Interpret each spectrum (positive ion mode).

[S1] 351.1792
- large, > 30 %: 351.177 [C17H28NaO6+ (precursor)]
- medium, 10–30 %: 67.055 [C5H7+], 81.070 [C6H9+], 93.070 [C7H9+], 95.086 [C7H11+]
- small, ≤ 10 %: 57.070 [C4H9+], 85.065 [C5H9O+], 107.086 [C8H11+], 109.101 [C8H13+], 277.216
Annotation?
Tentative composition C17H28NaO6+. Another ion of the same compound would help confirm this. tR 3.0 min.

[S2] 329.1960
- large, > 30 %: 99.044 [C5H7O2+], 107.086 [C8H11+], 125.096 [C8H13O+], 137.096 [C9H13O+], 139.076 [C8H11O2+], 149.096 [C10H13O+], 167.107 [C10H15O2+], 183.102 [C10H15O3+], 195.102 [C11H15O3+], 293.174 [C17H25O4+ (2 H2O lost)]
Annotation?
Tentative composition C17H29O6+. Another ion of the same compound would help confirm this. tR 2.4 min.

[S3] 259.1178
- large, > 30 %: 139.076 [C8H11O2+], 167.071 [C9H11O3+ (C3H8O3 lost)], 201.112 [C10H17O4+ (C2H2O2 lost)], 223.097 [C12H15O4+ (2 H2O lost)], 241.107 [C12H17O5+ (H2O lost)], 259.118 [C12H19O6+ (precursor)]
- medium, 10–30 %: 93.070 [C7H9+], 95.049 [C6H7O+], 121.065 [C8H9O+], 225.113
What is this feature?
Tentative composition C12H19O6+. tR 1.6 min.

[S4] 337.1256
- large, > 30 %: 232.071 [C11H13NaO4+•], 337.125 [C15H22NaO7+ (precursor)]
- medium, 10–30 %: 233.074, 305.099 [C14H18NaO6+ (CH4O lost)], 319.152
- small, ≤ 10 %: 95.049 [C6H7O+], 123.080, 193.123 [C12H17O2+], 306.102, 320.154
What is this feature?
Ion C15H22NaO7+, likely [M+Na]+ of C15H22O7; structure open. tR 2.0 min.
Structure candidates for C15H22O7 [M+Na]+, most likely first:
22% COc1cc(C=CCO)cc(OC)c1OC(CO)C(O)CO (in silico)
78% none of these

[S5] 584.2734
- large, > 30 %: 249.112 [C14H17O4+]
- medium, 10–30 %: 181.050 [C9H9O4+], 250.116, 267.157
- small, ≤ 10 %: 71.050 [C4H7O+], 85.029 [C4H5O2+], 140.069, 151.039 [C8H7O3+], 233.117 [C14H17O3+], 323.147
Identity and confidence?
Ion C28H42NO12+, likely [M+NH4]+ of C28H38O12; structure open. tR 2.1 min.
Structure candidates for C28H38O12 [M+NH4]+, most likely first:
15% COc1cc(C2c3c(cc(OC)c(O)c3OC)CC(OC)C2COC2OC(C)C(O)C(O)C2O)cc(OC)c1O (in silico)
12% COc1cc(C2c3c(cc(OC)c(O)c3OC)CC(CO)C2COC2OC(C)C(O)C(O)C2O)cc(OC)c1O
5% COc1cc(C2c3cc(OC)c(O)c(OC)c3CC(CO)C2COC2OC(C)C(O)C(O)C2O)cc(OC)c1O
3% COc1cc(C2c3c(cc(OC)c(O)c3OC)CC(COC3OC(C)C(O)C(O)C3O)C2CO)cc(OC)c1O
65% none of these

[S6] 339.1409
- large, > 30 %: 339.142 [C15H24NaO7+ (precursor)]
- small, ≤ 10 %: 83.049 [C5H7O+], 87.044 [C4H7O2+], 101.060 [C5H9O2+], 123.042 [C5H8NaO2+], 185.081 [C9H13O4+], 239.089 [C10H16NaO5+], 259.064, 321.132 [C15H22NaO6+ (H2O lost)], 322.134
What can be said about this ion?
Ion C15H24NaO7+, likely [M+Na]+ of C15H24O7; structure open. tR 1.6 min.

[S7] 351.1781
- large, > 30 %: 351.178 [C17H28NaO6+ (precursor)]
- small, ≤ 10 %: 99.044 [C5H7O2+], 105.034 [C7H5O+], 125.096 [C8H13O+], 149.060 [C9H9O2+], 230.070, 238.086, 247.091, 333.167 [C17H26NaO5+ (H2O lost)], 333.205
What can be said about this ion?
Ion C17H28NaO6+, likely [M+Na]+ of C17H28O6; structure open. tR 2.4 min.

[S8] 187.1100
- large, > 30 %: 145.065 [C10H9O+ (C3H6 lost)], 187.112 [C13H15O+ (precursor)]
- medium, 10–30 %: 133.065 [C9H9O+ (C4H6 lost)]
- small, ≤ 10 %: 107.049 [C7H7O+ (C6H8 lost)], 117.070 [C9H9+ (C4H6O lost)], 121.065 [C8H9O+ (C5H6 lost)], 131.049 [C9H7O+ (C4H8 lost)], 146.069, 159.081 [C11H11O+ (C2H4 lost)], 159.117 [C12H15+ (CO lost)]
What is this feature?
Composition C13H15O+; not identified further. tR 2.3 min.

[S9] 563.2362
- large, > 30 %: 245.070, 301.096, 319.107 [C19H15N2O3+]
- medium, 10–30 %: 227.059, 263.080 [C16H11N2O2+], 267.157 [C16H21F2O+], 302.099
- small, ≤ 10 %: 89.060, 181.050, 319.150
Annotation?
Level 4: C32H32F2N2O5 | [M+H]+. tR 2.2 min.

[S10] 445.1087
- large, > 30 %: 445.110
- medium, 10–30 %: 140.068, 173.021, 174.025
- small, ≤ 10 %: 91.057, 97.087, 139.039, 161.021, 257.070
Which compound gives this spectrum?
Unassigned. tR 1.4 min.

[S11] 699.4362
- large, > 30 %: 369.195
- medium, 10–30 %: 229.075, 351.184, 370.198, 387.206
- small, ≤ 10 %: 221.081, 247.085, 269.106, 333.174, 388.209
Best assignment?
Not annotated. tR 2.9 min.

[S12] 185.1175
- large, > 30 %: 55.055 [C4H7+], 69.070 [C5H9+], 81.070 [C6H9+], 93.070 [C7H9+ (C3H8O3 lost)], 95.086 [C7H11+ (C3H6O3 lost)], 97.065 [C6H9O+ (C4H8O2 lost)], 97.101 [C7H13+ (C3H4O3 lost)], 121.101 [C9H13+ (CH2O2 + H2O lost)], 139.112 [C9H15O+ (CH2O2 lost)]
- medium, 10–30 %: 79.055 [C6H7+]
Identity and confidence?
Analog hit: 10-Methoxy-10-oxodecanoic acid | COC(=O)CCCCCCCCC(=O)O | [M+H-H2O]+ | delta -14.0157 | -CH2. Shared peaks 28, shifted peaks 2. That gives C10H17O3+. The link is tentative. tR 2.5 min.

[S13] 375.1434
- large, > 30 %: 73.029 [C3H5O2+], 99.044 [C5H7O2+], 125.096 [C8H13O+], 127.076 [C7H11O2+], 137.060 [C8H9O2+], 153.091 [C9H13O2+], 161.060 [C10H9O2+], 209.118 [C12H17O3+], 253.086 [C16H13O3+], 357.133 [C20H21O6+ (H2O lost)]
Identity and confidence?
Precursor ion composition C20H23O7+; no structure assigned. tR 2.3 min.

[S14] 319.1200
- large, > 30 %: 149.060 [C9H9O2+], 151.039 [C8H7O3+], 177.055 [C10H9O3+], 265.143
- medium, 10–30 %: 99.044 [C5H7O2+], 101.060 [C5H9O2+], 121.101 [C9H13+], 125.096 [C8H13O+], 153.091 [C9H13O2+], 273.112 [C16H17O4+ (CH2O2 lost)]
Annotation?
Ion C17H19O6+, likely [M+H]+ of C17H18O6; structure open. tR 2.1 min.

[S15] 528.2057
- large, > 30 %: 181.050 [C9H9O4+], 267.157
- medium, 10–30 %: 285.130
- small, ≤ 10 %: 137.060, 140.047, 155.070, 182.053, 199.060 [C9H11O5+], 325.092 [C15H17O8+], 343.103 [C15H19O9+]
What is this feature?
Ion C24H34NO12+, likely [M+NH4]+ of C24H30O12; structure open. Likely class: Tannins. tR 2.1 min.

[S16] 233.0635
- large, > 30 %: 201.037 [C6H10NaO6+ (CH4O lost)], 233.063 [C7H14NaO7+ (precursor)]
- small, ≤ 10 %: 73.029 [C3H5O2+], 87.044 [C4H7O2+], 143.019 [C2H7O7+ (C5H7Na lost)], 161.030, 185.961, 191.039, 215.053 [C7H12NaO6+ (H2O lost)], 216.124
What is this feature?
Ion C7H14NaO7+, likely [M+Na]+ of C7H14O7; structure open. Likely class: Organooxygen compounds. tR 0.3 min.

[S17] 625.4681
- large, > 30 %: 67.055 [C5H7+], 81.070 [C6H9+], 93.070 [C7H9+], 95.086 [C7H11+], 109.101 [C8H13+], 125.096 [C8H13O+], 173.118 [C9H17O3+], 195.138 [C12H19O2+], 277.216 [C18H29O2+], 295.226 [C18H31O3+]
What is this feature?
Composition C36H65O8+; not identified further. tR 2.9 min.

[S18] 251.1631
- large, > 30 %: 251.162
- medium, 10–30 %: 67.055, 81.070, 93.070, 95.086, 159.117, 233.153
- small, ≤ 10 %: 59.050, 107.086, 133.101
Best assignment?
Not annotated. tR 2.8 min.

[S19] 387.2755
- large, > 30 %: 67.055 [C5H7+], 81.070 [C6H9+], 83.086 [C6H11+], 93.070 [C7H9+], 95.086 [C7H11+], 107.086 [C8H11+], 109.101 [C8H13+], 165.128 [C11H17O+], 277.216 [C18H29O2+], 369.264 [C21H37O5+ (H2O lost)]
What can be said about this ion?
Ion C21H39O6+, likely [M+H]+ of C21H38O6; structure open. tR 2.8 min.

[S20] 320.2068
- large, > 30 %: 99.044 [C5H7O2+], 123.080, 167.107 [C10H15O2+], 209.118 [C12H17O3+], 249.149 [C15H21O3+ (H9NO3 lost)], 266.147, 267.160 [C15H23O4+ (2 H2O + NH3 lost)]
- medium, 10–30 %: 95.050 [C6H7O+], 101.060 [C5H9O2+], 149.096 [C10H13O+]
Best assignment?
Ion C15H30NO6+, likely [M+NH4]+ of C15H26O6; structure open. tR 1.7 min.

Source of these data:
Sample origin: Homo sapiens
Mass spectrometer: Q Exactive
Study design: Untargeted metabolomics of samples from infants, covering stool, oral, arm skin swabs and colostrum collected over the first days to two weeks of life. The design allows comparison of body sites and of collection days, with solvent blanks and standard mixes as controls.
Sample: material: arm skin swab; extract: ethanol-water (9:1); time: day 1; method: C18 reverse phase, positive ESI, Q Exactive
Accession: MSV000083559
